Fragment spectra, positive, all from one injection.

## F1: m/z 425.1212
90.9766(9)
96.0375(6)
133.1001(6)
139.0364(18) C5H8NaO3+
219.8190(6)
227.0707(100) C14H11O3+
249.0522(76) C14H10NaO3+
309.0735(25) C16H14NaO5+
425.1183(9) C21H22NaO8+ precursor
-> Ion C21H22NaO8+, likely [M+Na]+ of C21H22O8; structure open. Likely class: Coumarins and derivatives. Retention 512 s.
Ranked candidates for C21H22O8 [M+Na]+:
- 24% 3'-Epoxyangeloyloxy-4'-acetoxy-3',4'-dihydroseselin, CC(=O)OC1c2c(ccc3ccc(=O)oc23)OC(C)(C)C1OC(=O)C1(C)OC1C
- 17% CC(=O)OC1C(OC(=O)C2(C)OC2C)c2c(ccc3ccc(=O)oc23)OC1(C)C
- 59% other

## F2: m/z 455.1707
59.0497(4) C3H7O+
68.0170(4)
116.0035(4)
129.1358(4)
205.0479(7)
219.0658(7) C12H11O4+
269.8107(5)
297.9613(4)
311.0544(10) C17H11O6+
327.0507(34) C17H11O7+
339.0865(25) C19H15O6+
353.1009(11) C20H17O6+
363.0873(8)
381.0962(18) C21H17O7+ (loss of C4H10O)
395.1493(9) C23H23O6+ (loss of C2H4O2)
399.1084(14) C21H19O8+ (loss of C4H8)
407.1511(5)
437.1591(100) C25H25O7+ (loss of H2O)
-> Composition C25H27O8+; not identified further. Retention 516 s.

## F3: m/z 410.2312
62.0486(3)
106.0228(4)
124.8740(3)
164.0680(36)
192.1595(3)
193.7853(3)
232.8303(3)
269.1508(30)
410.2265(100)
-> Unassigned. Retention 521 s.

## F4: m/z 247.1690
81.0700(6) C6H9+
91.0541(6) C7H7+
93.0699(6) C7H9+
95.0855(16) C7H11+
105.0698(14) C8H9+
107.0854(5) C8H11+
117.0698(7) C9H9+
119.0852(6) C9H11+
124.0869(44)
131.0855(14) C10H11+
145.1012(16) C11H13+
147.1168(4)
155.0854(4)
159.0803(4)
159.1167(19) C12H15+ (loss of C4H8O2)
161.1322(10) C12H17+ (loss of C4H6O2)
165.0909(5) C10H13O2+ (loss of C6H10)
187.1127(8) C13H15O+ (loss of C3H8O)
187.1481(100) C14H19+ (loss of C2H4O2)
197.1324(5) C15H17+ (loss of CH6O2)
215.1433(25) C15H19O+ (loss of CH4O)
247.1692(23) C16H23O2+ precursor
-> Composition C16H23O2+; not identified further. Retention 531 s.

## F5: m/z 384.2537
81.0700(13) C6H9+
95.0856(10) C7H11+
96.0443(32) C5H6NO+
105.0697(10) C8H9+
119.0855(12) C9H11+
138.0913(58) C8H12NO+
145.1013(18) C11H13+
166.0865(42) C9H12NO2+
175.0752(11) C11H11O2+
184.0966(13) C9H14NO3+
185.1325(9) C14H17+
199.1479(8) C15H19+
206.1176(56) C12H16NO2+
209.1329(13) C16H17+
211.1470(8)
227.1433(15) C16H19O+
245.1525(11)
314.1748(13) C19H24NO3+ (loss of C5H10)
314.2112(8) C20H28NO2+ (loss of C4H6O)
348.2331(21) C24H30NO+ (loss of 2 H2O)
366.2432(28) C24H32NO2+ (loss of H2O)
384.2536(100) C24H34NO3+ precursor
-> Composition C24H34NO3+; not identified further. Retention 531 s.

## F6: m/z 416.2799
81.0701(7) C6H9+
83.0855(8) C6H11+
93.0700(10) C7H9+
95.0856(12) C7H11+
96.0444(56) C5H6NO+
97.0648(8) C6H9O+
105.0700(9) C8H9+
107.0855(18) C8H11+
119.0853(20) C9H11+
121.1009(10) C9H13+
135.1167(13) C10H15+
138.0914(100) C8H12NO+
161.1325(23) C12H17+
166.0864(56) C9H12NO2+
184.0963(7)
185.1320(7) C14H17+
206.1176(79) C12H16NO2+
209.1329(12) C16H17+
227.1437(7) C16H19O+
348.2341(7)
366.2439(8) C24H32NO2+ (loss of CH6O2)
416.2794(11) C25H38NO4+ precursor
-> [M+H-H2O]+ of Flavichalasine F (C25H39NO5); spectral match. COC1CC(=O)C23C(=O)NC(CC(C)C)C2C(C)C(C)=CC3C=C(C)CCC(O)C1O. Belongs to Alkaloids and derivatives > Cytochalasans. Retention 531 s.

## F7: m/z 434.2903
81.0698(11) C6H9+
93.0699(13) C7H9+
95.0856(7) C7H11+
96.0443(20) C5H6NO+
107.0854(13) C8H11+
119.0858(17) C9H11+
121.1010(19) C9H13+
138.0913(52) C8H12NO+
161.1321(24) C12H17+
166.0864(33) C9H12NO2+
179.1429(8) C12H19O+
185.1326(8) C14H17+
194.1175(11) C11H16NO2+
199.1474(7) C15H19+
203.1435(13) C14H19O+
206.1176(100) C12H16NO2+
222.1120(23) C12H16NO3+
224.1280(10) C12H18NO3+
245.1534(15) C16H21O2+
366.2441(22) C24H32NO2+ (loss of CH8O3)
384.2545(28) C24H34NO3+ (loss of CH6O2)
434.2895(6) C25H40NO5+ precursor
-> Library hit: Flavichalasine F; C25H39NO5; [M+H]+; COC1CC(=O)C23C(=O)NC(CC(C)C)C2C(C)C(C)=CC3C=C(C)CCC(O)C1O. (Cytochalasans). Retention 532 s.

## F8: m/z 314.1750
91.0542(8) C7H7+
96.0445(2)
105.0697(6) C8H9+
110.0238(8) C5H4NO2+
119.0852(5) C9H11+
124.0393(8) C6H6NO2+
128.0343(2)
129.0699(3) C10H9+
131.0855(67) C10H11+
133.0645(13) C9H9O+
138.0914(8) C8H12NO+
147.0802(7) C10H11O+
149.0960(4) C10H13O+
166.0863(62) C9H12NO2+
175.0753(72) C11H11O2+
184.0968(35) C9H14NO3+
232.1335(17) C14H18NO2+ (loss of C5H6O)
268.1696(3)
296.1646(4) C19H22NO2+ (loss of H2O)
314.1750(100) C19H24NO3+ precursor
-> Composition C19H24NO3+; not identified further. Retention 534 s.

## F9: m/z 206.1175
84.0808(3)
95.0493(4)
95.0855(5) C7H11+
96.0444(57) C5H6NO+
138.0913(100) C8H12NO+ (loss of C4H4O)
206.1176(48) C12H16NO2+ precursor
-> Composition C12H16NO2+; not identified further. Retention 534 s.

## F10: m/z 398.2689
53.9565(6)
70.9327(6)
96.0444(76) C5H6NO+
129.0707(8) C10H9+
138.0913(100) C8H12NO+
155.0862(8) C12H11+
166.0862(17) C9H12NO2+
185.1330(8) C14H17+
209.1324(15) C16H17+
227.1429(13) C16H19O+
232.1328(13) C14H18NO2+
234.1484(9) C14H20NO2+
241.1581(9) C17H21O+
269.1947(6)
348.2328(18) C24H30NO+ (loss of CH6O2)
366.2434(24) C24H32NO2+ (loss of CH4O)
372.1776(7)
380.2577(12) C25H34NO2+ (loss of H2O)
-> Composition C25H36NO3+; not identified further. Retention 535 s.
Ranked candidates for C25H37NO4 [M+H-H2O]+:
- 8% COC1CC(=O)C23C(=O)NC(CC(C)C)C2C(C)C(C)=CC3C=C(C)CCCC1=O (in silico)
- 3% Phomacin C, CC1=CC2C=C(C)C(C)C3C(CC(C)C)NC(=O)C23C(=O)C=CC(O)CC(CO)C1
- 89% other

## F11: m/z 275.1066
71.9595(1)
105.0334(1) C7H5O+
133.0279(2) C8H5O2+
149.0595(3) C9H9O2+
204.0928(3) C16H12+•
219.1164(4) C17H15+ (loss of C2O2)
229.1005(9) C18H13+ (loss of CH2O2)
232.0885(9) C17H12O+•
233.0601(19) C16H9O2+ (loss of C3H6)
247.1123(12) C18H15O+ (loss of CO)
257.0955(3) C19H13O+ (loss of H2O)
260.0833(6) C18H12O2+•
265.1217(2)
275.1064(100) C19H15O2+ precursor
-> Composition C19H15O2+; not identified further. Retention 535 s.

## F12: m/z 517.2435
56.0651(5)
67.0546(26) C5H7+
69.0704(9) C5H9+
95.0491(100) C6H7O+
107.1077(5)
107.8497(6)
176.0172(7)
189.1277(7) C13H17O+
190.0262(6)
192.8959(6)
229.1223(17) C15H17O2+
281.1144(6)
285.1483(9) C18H21O3+
301.1796(9) C19H25O3+
383.9720(7)
499.2305(11)
-> Composition C28H37O9+; not identified further. Retention 539 s.

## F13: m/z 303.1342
92.0493(4) C6H6N+
93.0570(3) C6H7N+•
94.0411(2) C6H6O+•
95.0492(3) C6H7O+
105.0329(1) C7H5O+
109.0523(4) C6H7NO+•
109.0647(8) C7H9O+
109.0710(1)
122.0360(12) C7H6O2+•
124.0754(8) C7H10NO+
125.0597(8) C7H9O2+
135.0549(2) C7H7N2O+
136.0389(2) C7H6NO2+
138.0548(3) C7H8NO2+
139.0623(3) C7H9NO2+•
150.0547(14) C8H8NO2+
151.0625(15) C8H9NO2+•
152.0704(13) C8H10NO2+
165.0651(3) C8H9N2O2+
166.0865(4) C9H12NO2+
288.1113(3) C15H16N2O4+•
303.1337(100) C16H19N2O4+ precursor
-> Composition C16H19N2O4+; not identified further. Retention 540 s.

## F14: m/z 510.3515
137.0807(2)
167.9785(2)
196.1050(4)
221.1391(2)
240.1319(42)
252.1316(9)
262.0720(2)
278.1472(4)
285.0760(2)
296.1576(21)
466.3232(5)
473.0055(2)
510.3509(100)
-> Unknown. Retention 543 s.

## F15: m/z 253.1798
55.0547(30) C4H7+
67.0546(44) C5H7+
69.0702(41) C5H9+
81.0700(100) C6H9+
83.0857(21) C6H11+
93.0699(27) C7H9+
95.0855(90) C7H11+
107.0855(17) C8H11+
109.1012(44) C8H13+
119.0855(41) C9H11+
121.1011(18) C9H13+
123.1167(18) C9H15+
133.1011(39) C10H13+
153.0911(22) C9H13O2+
155.0704(18) C8H11O3+ (loss of C7H14)
165.0912(29) C10H13O2+ (loss of C5H12O)
175.1482(31) C13H19+ (loss of C2H6O3)
189.1638(68) C14H21+ (loss of CH2O2 + H2O)
193.1588(22) C13H21O+ (loss of C2H4O2)
217.1589(17) C15H21O+ (loss of 2 H2O)
235.1693(52) C15H23O2+ (loss of H2O)
253.1798(78) C15H25O3+ precursor
-> Ion C15H25O3+, likely [M+H]+ of C15H24O3; structure open. Retention 557 s.

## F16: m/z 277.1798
67.0546(45) C5H7+
81.0700(48) C6H9+
93.0699(19) C7H9+
95.0855(37) C7H11+
105.0699(20) C8H9+
109.1010(40) C8H13+
119.0855(17) C9H11+
123.1168(28) C9H15+
133.1012(23) C10H13+
143.0856(12) C11H11+
145.1015(18) C11H13+
147.1169(14) C11H15+
149.0597(13) C9H9O2+
157.1006(20) C12H13+
185.1327(13) C14H17+ (loss of C3H8O3)
189.1635(14) C14H21+ (loss of C3H4O3)
199.1483(47) C15H19+ (loss of C2H6O3)
213.1638(20) C16H21+ (loss of CH2O2 + H2O)
217.1583(23) C15H21O+ (loss of C2H4O2)
231.1744(39) C16H23O+ (loss of CH2O2)
259.1693(85) C17H23O2+ (loss of H2O)
277.1797(100) C17H25O3+ precursor
-> Composition C17H25O3+; not identified further. Retention 557 s.

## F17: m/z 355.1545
81.0699(28) C6H9+
83.0856(10) C6H11+
93.0700(9) C7H9+
95.0856(15) C7H11+
97.1011(11) C7H13+
107.0855(9) C8H11+
119.0853(8) C9H11+
121.1013(17) C9H13+
133.0283(21) C8H5O2+
159.0437(9) C10H7O2+
187.0389(44) C11H7O3+
235.0753(40) C16H11O2+
249.0912(28) C17H13O2+
259.1111(17) C19H15O+ (loss of C2H8O4)
263.1050(10)
265.0851(19) C17H13O3+ (loss of C4H10O2)
267.1015(100) C17H15O3+ (loss of C4H8O2)
277.1221(61) C19H17O2+ (loss of C2H6O3)
295.1329(39) C19H19O3+ (loss of C2H4O2)
305.1171(41) C20H17O3+ (loss of CH6O2)
323.1275(12) C20H19O4+ (loss of CH4O)
337.1439(9) C21H21O4+ (loss of H2O)
-> Best ion formula, uncertain: C21H23O5+. Retention 561 s.

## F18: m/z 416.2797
57.0703(10) C4H9+
95.0856(12) C7H11+
96.0443(56) C5H6NO+
105.0699(7) C8H9+
107.0855(16) C8H11+
119.0854(20) C9H11+
121.1010(9) C9H13+
135.1169(11) C10H15+
138.0913(100) C8H12NO+
147.0809(8) C10H11O+
161.1327(19) C12H17+
166.0866(40) C9H12NO2+
185.0967(7) C13H13O+
185.1326(10) C14H17+
206.1177(65) C12H16NO2+
209.1325(11) C16H17+
227.1436(8) C16H19O+
236.1287(9) C13H18NO3+
348.2331(10) C24H30NO+ (loss of CH8O3)
366.2425(14) C24H32NO2+ (loss of CH6O2)
384.2526(18) C24H34NO3+ (loss of CH4O)
416.2826(13) C25H38NO4+ precursor
-> Composition C25H38NO4+; not identified further. Likely class: Cytochalasans. Retention 561 s.

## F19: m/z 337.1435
85.0649(6) C5H9O+
133.0284(9) C8H5O2+
189.0546(6) C11H9O3+
207.0804(16) C15H11O+
213.0538(3)
235.0754(100) C16H11O2+
259.1115(7) C19H15O+ (loss of C2H6O3)
262.0993(6)
277.1224(42) C19H17O2+ (loss of C2H4O2)
287.1066(4)
305.1169(11) C20H17O3+ (loss of CH4O)
337.1443(3) C21H21O4+ precursor
-> Composition C21H21O4+; not identified further. Retention 562 s.

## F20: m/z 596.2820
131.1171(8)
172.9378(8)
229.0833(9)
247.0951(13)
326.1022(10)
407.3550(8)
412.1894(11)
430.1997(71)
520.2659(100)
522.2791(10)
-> Unassigned. Retention 568 s.

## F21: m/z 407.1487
69.0693(23) C5H9+
247.0753(12) C17H11O2+
249.0909(5) C17H13O2+
263.0695(12) C17H11O3+
263.1054(4)
275.0701(32) C18H11O3+
279.1014(30) C18H15O3+
289.0853(4)
291.0653(3)
307.0611(8) C18H11O5+
307.0961(100) C19H15O4+
313.1224(4) C22H17O2+ (loss of C2H6O4)
319.0601(8) C19H11O5+ (loss of C5H12O)
321.0756(3)
323.0904(3)
331.1328(74) C22H19O3+ (loss of C2H4O3)
333.0753(5) C20H13O5+ (loss of C4H10O)
357.1121(19) C23H17O4+ (loss of CH6O2)
363.1590(16) C23H23O4+ (loss of CO2)
375.1226(20) C23H19O5+ (loss of CH4O)
379.1540(3)
389.1383(30) C24H21O5+ (loss of H2O)
-> Composition C24H23O6+; not identified further. Retention 576 s.

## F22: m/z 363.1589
69.0702(14)
247.0753(9) C17H11O2+
249.0909(3) C17H13O2+
263.0701(9) C17H11O3+
263.1062(6) C18H15O2+
275.0702(26) C18H11O3+ (loss of C5H12O)
279.1015(25) C18H15O3+ (loss of C5H8O)
295.0957(3)
307.0963(100) C19H15O4+ (loss of C4H8)
313.1224(4) C22H17O2+ (loss of CH6O2)
331.1328(81) C22H19O3+ (loss of CH4O)
345.1478(4) C23H21O3+ (loss of H2O)
363.1592(28) C23H23O4+ precursor
-> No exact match. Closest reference: Butyrolactone I, COC(=O)C1(Cc2ccc(O)c(CC=C(C)C)c2)OC(=O)C(O)=C1c1ccc(O)cc1 ([M+H-H2O]+ 407.1489), shifted by -43.9898 (-CO2). That gives C23H23O4+. The scaffold is a hypothesis. May be an in-source fragment of F21. Retention 576 s.

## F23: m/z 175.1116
81.0701(1) C6H9+ (loss of C6H6O)
91.0542(4) C7H7+ (loss of C5H8O)
105.0698(2) C8H9+ (loss of C4H6O)
117.0699(3) C9H9+ (loss of C3H6O)
119.0491(6) C8H7O+ (loss of C4H8)
119.0855(2) C9H11+ (loss of C3H4O)
121.0648(6) C8H9O+ (loss of C4H6)
129.0699(1)
133.0647(22) C9H9O+ (loss of C3H6)
137.0597(3)
142.0776(2)
147.0805(1) C10H11O+ (loss of C2H4)
147.1167(2) C11H15+ (loss of CO)
157.1012(27) C12H13+ (loss of H2O)
160.0884(2)
175.1117(100) C12H15O+ precursor
-> Composition C12H15O+; not identified further. Retention 577 s.

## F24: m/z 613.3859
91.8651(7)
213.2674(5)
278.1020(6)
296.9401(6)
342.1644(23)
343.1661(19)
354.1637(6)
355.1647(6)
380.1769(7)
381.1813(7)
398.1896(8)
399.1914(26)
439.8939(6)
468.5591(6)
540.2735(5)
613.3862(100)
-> No confident match or formula. Retention 579 s.

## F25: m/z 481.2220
65.0388(3)
67.0546(32) C5H7+
95.0491(100) C6H7O+
233.1176(6) C14H17O3+
259.1328(15) C16H19O3+
-> Composition C28H33O7+; not identified further. Retention 579 s.

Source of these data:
Mass spectrometer: Q Exactive
Preparation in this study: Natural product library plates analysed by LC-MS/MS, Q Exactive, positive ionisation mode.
Study design: A library of natural product samples arranged in multi-well plates was profiled by LC-MS/MS in positive mode on a Q Exactive for GNPS spectral library building. No treatment comparison is designed.
This injection: material: natural product library plate; method: Q Exactive, positive mode
Project: NIH NPAC ACONN Natural Products - Q-Exactive - Positive
Keywords: Natural Products
